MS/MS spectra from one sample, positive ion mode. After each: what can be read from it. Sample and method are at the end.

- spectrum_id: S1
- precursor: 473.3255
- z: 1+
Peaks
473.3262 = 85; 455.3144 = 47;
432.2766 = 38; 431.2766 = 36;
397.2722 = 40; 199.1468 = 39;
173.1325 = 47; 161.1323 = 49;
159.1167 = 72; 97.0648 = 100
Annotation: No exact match. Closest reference: Asiatic Acid, CC1CCC2(C(=O)O)CCC3(C)C(=CCC4C5(C)CC(O)C(O)C(C)(CO)C5CCC43C)C2C1C ([M+H-H2O]+ 471.3469), shifted by +1.9793 (+O -CH2). Ion formula C29H45O5+. The link is tentative. Observed at 4.8 min.
Peak assignments: 97.0648 C6H9O+; 159.1167 C12H15+; 161.1323 C12H17+; 173.1325 C13H17+; 455.3144 C29H43O4+ (H2O lost); 473.3262 C29H45O5+ precursor

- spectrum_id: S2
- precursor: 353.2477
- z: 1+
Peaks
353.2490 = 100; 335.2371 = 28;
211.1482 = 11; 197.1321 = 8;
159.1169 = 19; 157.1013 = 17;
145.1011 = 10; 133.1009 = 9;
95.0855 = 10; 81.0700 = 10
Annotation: Ion formula C24H33O2+; adduct and structure open. Class: Steroids and steroid derivatives. (p = 0.99). Observed at 4.9 min.
Peak assignments: 81.0700 C6H9+; 95.0855 C7H11+; 133.1009 C10H13+; 145.1011 C11H13+; 157.1013 C12H13+ (C12H20O2 lost); 159.1169 C12H15+ (C12H18O2 lost); 197.1321 C15H17+ (C9H16O2 lost); 211.1482 C16H19+ (C8H14O2 lost); 335.2371 C24H31O+ (H2O lost); 353.2490 C24H33O2+ precursor

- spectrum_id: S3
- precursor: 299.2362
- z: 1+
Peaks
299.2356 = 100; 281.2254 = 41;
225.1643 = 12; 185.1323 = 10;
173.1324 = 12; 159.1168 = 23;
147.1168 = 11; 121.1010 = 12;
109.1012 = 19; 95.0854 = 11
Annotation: Ion formula C21H31O+; adduct and structure open. Class: Steroids and steroid derivatives. (p = 1.00). Observed at 4.9 min.
Peak assignments: 95.0854 C7H11+; 109.1012 C8H13+ (C13H18O lost); 121.1010 C9H13+ (C12H18O lost); 147.1168 C11H15+ (C10H16O lost); 159.1168 C12H15+ (C9H16O lost); 173.1324 C13H17+ (C8H14O lost); 185.1323 C14H17+ (C7H14O lost); 225.1643 C17H21+ (C4H10O lost); 281.2254 C21H29+ (H2O lost); 299.2356 C21H31O+ precursor

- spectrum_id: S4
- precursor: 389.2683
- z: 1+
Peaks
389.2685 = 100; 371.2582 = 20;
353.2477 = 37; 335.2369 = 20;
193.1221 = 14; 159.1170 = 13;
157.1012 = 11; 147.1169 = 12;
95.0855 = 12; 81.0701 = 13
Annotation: Ion C24H37O4+, likely [M+H]+ of C24H36O4; structure open. Class: Steroids and steroid derivatives. (p = 0.84). Observed at 4.9 min.
Peak assignments: 81.0701 C6H9+; 95.0855 C7H11+; 147.1169 C11H15+; 157.1012 C12H13+; 159.1170 C12H15+; 193.1221 C12H17O2+ (C12H20O2 lost); 335.2369 C24H31O+ (3 H2O lost); 353.2477 C24H33O2+ (2 H2O lost); 371.2582 C24H35O3+ (H2O lost); 389.2685 C24H37O4+ precursor

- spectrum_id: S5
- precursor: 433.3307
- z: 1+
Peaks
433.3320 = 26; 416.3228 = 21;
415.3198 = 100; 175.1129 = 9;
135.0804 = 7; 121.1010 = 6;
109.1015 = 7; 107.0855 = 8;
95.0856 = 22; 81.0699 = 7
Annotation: Ion formula C27H45O4+; adduct and structure open. (p = 0.99). Observed at 5.0 min.
Peak assignments: 81.0699 C6H9+; 95.0856 C7H11+; 107.0855 C8H11+; 109.1015 C8H13+; 121.1010 C9H13+; 135.0804 C9H11O+; 415.3198 C27H43O3+ (H2O lost); 433.3320 C27H45O4+ precursor

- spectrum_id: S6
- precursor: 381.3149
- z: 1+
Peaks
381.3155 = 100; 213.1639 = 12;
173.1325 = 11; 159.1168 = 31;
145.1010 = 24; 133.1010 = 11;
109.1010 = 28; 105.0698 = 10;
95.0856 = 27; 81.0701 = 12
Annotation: Ion formula C27H41O+; adduct and structure open. Class: Steroids and steroid derivatives. (p = 1.00). Observed at 5.0 min.
Peak assignments: 81.0701 C6H9+; 95.0856 C7H11+; 105.0698 C8H9+; 109.1010 C8H13+; 133.1010 C10H13+; 145.1010 C11H13+; 159.1168 C12H15+; 173.1325 C13H17+; 213.1639 C16H21+ (C11H20O lost); 381.3155 C27H41O+ precursor

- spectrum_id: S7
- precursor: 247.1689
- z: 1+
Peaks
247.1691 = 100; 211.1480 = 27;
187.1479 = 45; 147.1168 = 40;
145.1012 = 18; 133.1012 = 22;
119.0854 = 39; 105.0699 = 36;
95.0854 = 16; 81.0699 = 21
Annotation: Ion formula C16H23O2+; adduct and structure open. (p = 1.00). Observed at 5.1 min.
Peak assignments: 81.0699 C6H9+ (C10H14O2 lost); 95.0854 C7H11+ (C9H12O2 lost); 105.0699 C8H9+ (C8H14O2 lost); 119.0854 C9H11+ (C7H12O2 lost); 133.1012 C10H13+ (C6H10O2 lost); 145.1012 C11H13+ (C5H10O2 lost); 147.1168 C11H15+ (C5H8O2 lost); 187.1479 C14H19+ (C2H4O2 lost); 211.1480 C16H19+ (2 H2O lost); 247.1691 C16H23O2+ precursor

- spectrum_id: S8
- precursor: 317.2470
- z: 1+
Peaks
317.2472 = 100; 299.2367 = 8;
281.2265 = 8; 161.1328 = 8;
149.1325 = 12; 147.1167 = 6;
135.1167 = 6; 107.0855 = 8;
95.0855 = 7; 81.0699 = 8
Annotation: Ion C21H33O2+, likely [M+H]+ of C21H32O2; structure open. Class: Steroids and steroid derivatives. (p = 0.94). Observed at 5.1 min.
Peak assignments: 81.0699 C6H9+; 95.0855 C7H11+; 107.0855 C8H11+; 135.1167 C10H15+ (C11H18O2 lost); 147.1167 C11H15+ (C10H18O2 lost); 149.1325 C11H17+ (C10H16O2 lost); 161.1328 C12H17+ (C9H16O2 lost); 281.2265 C21H29+ (2 H2O lost); 299.2367 C21H31O+ (H2O lost); 317.2472 C21H33O2+ precursor
Candidates for C21H32O2 [M+H]+, with the chance of each: CC(=O)C1=CCC2C3CCC4CC(O)CCC4(C)C3CCC12C: 0.30; CC(=O)C1CC(=O)C2C3CCC4CCCCC4(C)C3CCC12C: 0.04; something else: 0.66

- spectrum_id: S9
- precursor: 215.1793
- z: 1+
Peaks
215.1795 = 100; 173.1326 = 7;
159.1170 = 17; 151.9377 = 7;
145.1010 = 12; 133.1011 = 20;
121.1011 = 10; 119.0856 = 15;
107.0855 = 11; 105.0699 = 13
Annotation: Ion formula C16H23+; adduct and structure open. (p = 1.00). Observed at 5.1 min.
Peak assignments: 105.0699 C8H9+ (C8H14 lost); 107.0855 C8H11+ (C8H12 lost); 119.0856 C9H11+ (C7H12 lost); 121.1011 C9H13+ (C7H10 lost); 133.1011 C10H13+ (C6H10 lost); 145.1010 C11H13+ (C5H10 lost); 159.1170 C12H15+ (C4H8 lost); 173.1326 C13H17+ (C3H6 lost); 215.1795 C16H23+ precursor

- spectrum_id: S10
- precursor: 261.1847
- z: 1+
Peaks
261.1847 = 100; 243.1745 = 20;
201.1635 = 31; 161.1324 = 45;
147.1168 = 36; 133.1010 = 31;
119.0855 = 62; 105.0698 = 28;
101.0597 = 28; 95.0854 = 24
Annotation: Ion formula C17H25O2+; adduct and structure open. (p = 1.00). Observed at 5.1 min.
Peak assignments: 95.0854 C7H11+ (C10H14O2 lost); 101.0597 C5H9O2+ (C12H16 lost); 105.0698 C8H9+ (C9H16O2 lost); 119.0855 C9H11+ (C8H14O2 lost); 133.1010 C10H13+ (C7H12O2 lost); 147.1168 C11H15+ (C6H10O2 lost); 161.1324 C12H17+ (C5H8O2 lost); 201.1635 C15H21+ (C2H4O2 lost); 243.1745 C17H23O+ (H2O lost); 261.1847 C17H25O2+ precursor

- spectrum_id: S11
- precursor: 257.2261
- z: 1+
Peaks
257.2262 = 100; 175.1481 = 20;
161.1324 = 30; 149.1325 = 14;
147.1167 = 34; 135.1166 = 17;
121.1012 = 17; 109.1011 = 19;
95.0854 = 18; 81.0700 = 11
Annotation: Ion formula C19H29+; adduct and structure open. Class: Steroids and steroid derivatives. (p = 1.00). Observed at 5.1 min.
Peak assignments: 81.0700 C6H9+ (C13H20 lost); 95.0854 C7H11+ (C12H18 lost); 109.1011 C8H13+ (C11H16 lost); 121.1012 C9H13+ (C10H16 lost); 135.1166 C10H15+ (C9H14 lost); 147.1167 C11H15+ (C8H14 lost); 149.1325 C11H17+ (C8H12 lost); 161.1324 C12H17+ (C7H12 lost); 175.1481 C13H19+ (C6H10 lost); 257.2262 C19H29+ precursor
Candidates, with the chance of each: Androstane-3,17-diol, CC12CCC3C(CCC4CC(O)CCC43C)C1CCC2O as [M+H-2H2O]+: 0.14; CC12CCCC1C1CC=C3CC(O)CCC3(C)C1CC2 as [M+H-H2O]+: 0.09; CC12CCCC=C1CCC1C2CCC2(C)C(O)CCC12 as [M+H-H2O]+: 0.09; something else: 0.68

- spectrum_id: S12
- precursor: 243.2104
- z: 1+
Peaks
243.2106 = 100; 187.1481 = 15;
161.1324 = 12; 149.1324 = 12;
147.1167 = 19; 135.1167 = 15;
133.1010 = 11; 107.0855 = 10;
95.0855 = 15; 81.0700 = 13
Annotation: Ion formula C18H27+; adduct and structure open. (p = 1.00). Observed at 5.1 min.
Peak assignments: 81.0700 C6H9+ (C12H18 lost); 95.0855 C7H11+ (C11H16 lost); 107.0855 C8H11+ (C10H16 lost); 133.1010 C10H13+ (C8H14 lost); 135.1167 C10H15+ (C8H12 lost); 147.1167 C11H15+ (C7H12 lost); 149.1324 C11H17+ (C7H10 lost); 161.1324 C12H17+ (C6H10 lost); 187.1481 C14H19+ (C4H8 lost); 243.2106 C18H27+ precursor

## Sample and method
Organism or sample type: Rattus
Mass spectrometer: Q Exactive
Preparation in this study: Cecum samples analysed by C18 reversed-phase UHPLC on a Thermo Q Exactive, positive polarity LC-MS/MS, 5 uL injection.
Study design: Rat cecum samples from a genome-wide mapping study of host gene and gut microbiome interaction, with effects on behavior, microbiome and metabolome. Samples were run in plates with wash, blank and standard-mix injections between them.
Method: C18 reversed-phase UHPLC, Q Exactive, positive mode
Material: cecum
Study: SEED - Rat Cecum
